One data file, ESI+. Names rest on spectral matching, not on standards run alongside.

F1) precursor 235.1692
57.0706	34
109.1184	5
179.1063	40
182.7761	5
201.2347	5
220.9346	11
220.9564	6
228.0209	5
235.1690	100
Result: C15H23O2+; most likely C15H22O2 as [M+H]+. No structure assigned. Observed at 0.1 min.
Chance of each structure for C15H22O2 [M+H]+: 3,5-Ditert-butyl-4-hydroxybenzaldehyde, CC(C)(C)c1cc(C=O)cc(C(C)(C)C)c1O, p=0.47 | 3,5-Di-tert-butylsalicylaldehyde, CC(C)(C)c1cc(C=O)c(O)c(C(C)(C)C)c1, p=0.08 | none of these, p=0.45
Peaks: 57.0706 C4H9+ | 179.1063 C11H15O2+ (C4H8 lost) | 235.1690 C15H23O2+ (precursor)

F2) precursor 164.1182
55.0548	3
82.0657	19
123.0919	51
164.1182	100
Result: Ion formula C9H14N3+; adduct and structure open. Observed at 0.3 min.
Peaks: 55.0548 C4H7+ | 82.0657 C5H8N+ (C4H6N2 lost) | 123.0919 C7H11N2+ (C2H3N lost) | 164.1182 C9H14N3+ (precursor)

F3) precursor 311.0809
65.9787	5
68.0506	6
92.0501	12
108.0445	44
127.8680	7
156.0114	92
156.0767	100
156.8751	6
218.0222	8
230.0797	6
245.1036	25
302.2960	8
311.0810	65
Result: [M+H]+ of Sulfadimethoxine (C12H14N4O4S); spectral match. COc1cc(NS(=O)(=O)c2ccc(N)cc2)nc(OC)n1 Could also be Sulfadoxine (COc1ncnc(NS(=O)(=O)c2ccc(N)cc2)c1OC). Belongs to Benzene and substituted derivatives. Observed at 0.9 min.
Peaks: 92.0501 C6H6N+ | 108.0445 C6H6NO+ | 156.0114 C6H6NO2S+ | 156.0767 C6H10N3O2+ | 245.1036 C12H13N4O2+ (H2O2S lost) | 311.0810 C12H15N4O4S+ (precursor)

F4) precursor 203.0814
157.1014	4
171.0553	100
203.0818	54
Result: C11H11N2O2+; most likely C11H10N2O2 as [M+H]+. No structure assigned. Observed at 2.7 min.
Peaks: 171.0553 C10H7N2O+ (CH4O lost) | 203.0818 C11H11N2O2+ (precursor)

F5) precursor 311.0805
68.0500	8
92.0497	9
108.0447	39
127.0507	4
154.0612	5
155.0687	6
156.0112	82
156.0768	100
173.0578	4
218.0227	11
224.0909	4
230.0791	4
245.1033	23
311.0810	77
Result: Sulfadimethoxine, C12H14N4O4S, [M+H]+, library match (level 2). SMILES COc1cc(NS(=O)(=O)c2ccc(N)cc2)nc(OC)n1. Class: Benzenoids / Benzene and substituted derivatives. Observed at 7.3 min.
Peaks: 92.0497 C6H6N+ (*c1ccc(N)cc1) | 108.0447 C6H6NO+ | 127.0507 C5H7N2O2+ | 154.0612 C6H8N3O2+ (*Nc1cc(OC)nc(OC)n1) | 156.0112 C6H6NO2S+ (*S(=O)(=O)c1ccc(N)cc1) | 156.0768 C6H10N3O2+ (*Nc1cc(OC)nc(OC)n1) | 218.0227 C6H8N3O4S+ (*S(=O)(=O)Nc1cc(OC)nc(OC)n1) | 245.1033 C12H13N4O2+ (H2O2S lost) | 311.0810 C12H15N4O4S+ (precursor)

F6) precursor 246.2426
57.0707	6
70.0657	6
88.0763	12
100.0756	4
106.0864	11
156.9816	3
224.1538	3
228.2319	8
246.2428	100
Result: Ion formula C14H32NO2+; adduct and structure open. Observed at 7.3 min.
Peaks: 57.0707 C4H9+ | 228.2319 C14H30NO+ (H2O lost) | 246.2428 C14H32NO2+ (precursor)

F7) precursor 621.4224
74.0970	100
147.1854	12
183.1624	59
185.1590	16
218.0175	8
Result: No annotation. Observed at 8.9 min.

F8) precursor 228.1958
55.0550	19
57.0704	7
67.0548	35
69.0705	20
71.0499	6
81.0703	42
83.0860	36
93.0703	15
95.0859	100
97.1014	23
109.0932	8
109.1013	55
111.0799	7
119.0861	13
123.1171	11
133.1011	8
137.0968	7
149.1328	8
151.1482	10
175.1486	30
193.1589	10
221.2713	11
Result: Ion formula C13H26NO2+; adduct and structure open. Observed at 9.4 min.
Peaks: 55.0550 C4H7+ | 57.0704 C4H9+ | 67.0548 C5H7+ | 69.0705 C5H9+ | 71.0499 C4H7O+ | 81.0703 C6H9+ | 83.0860 C6H11+ | 93.0703 C7H9+ | 95.0859 C7H11+ | 97.1014 C7H13+ | 109.1013 C8H13+ | 111.0799 C7H11O+ | 119.0861 C9H11+ | 123.1171 C9H15+ | 133.1011 C10H13+ (C3H13NO2 lost) | 149.1328 C11H17+ (C2H9NO2 lost) | 151.1482 C11H19+ (C2H7NO2 lost) | 175.1486 C13H19+ (2 H2O + NH3 lost) | 193.1589 C13H21O+ (H2O + NH3 lost)

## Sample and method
Instrument: Q Exactive HF
Study design: Untargeted metabolomics of methanol extracts from Synechococcus elongatus and Escherichia coli, comparing wild type with a cutA deletion mutant. Extractions used 20% and 80% methanol, with medium controls, blanks and a pooled QC.
Sample: run type: blank
Data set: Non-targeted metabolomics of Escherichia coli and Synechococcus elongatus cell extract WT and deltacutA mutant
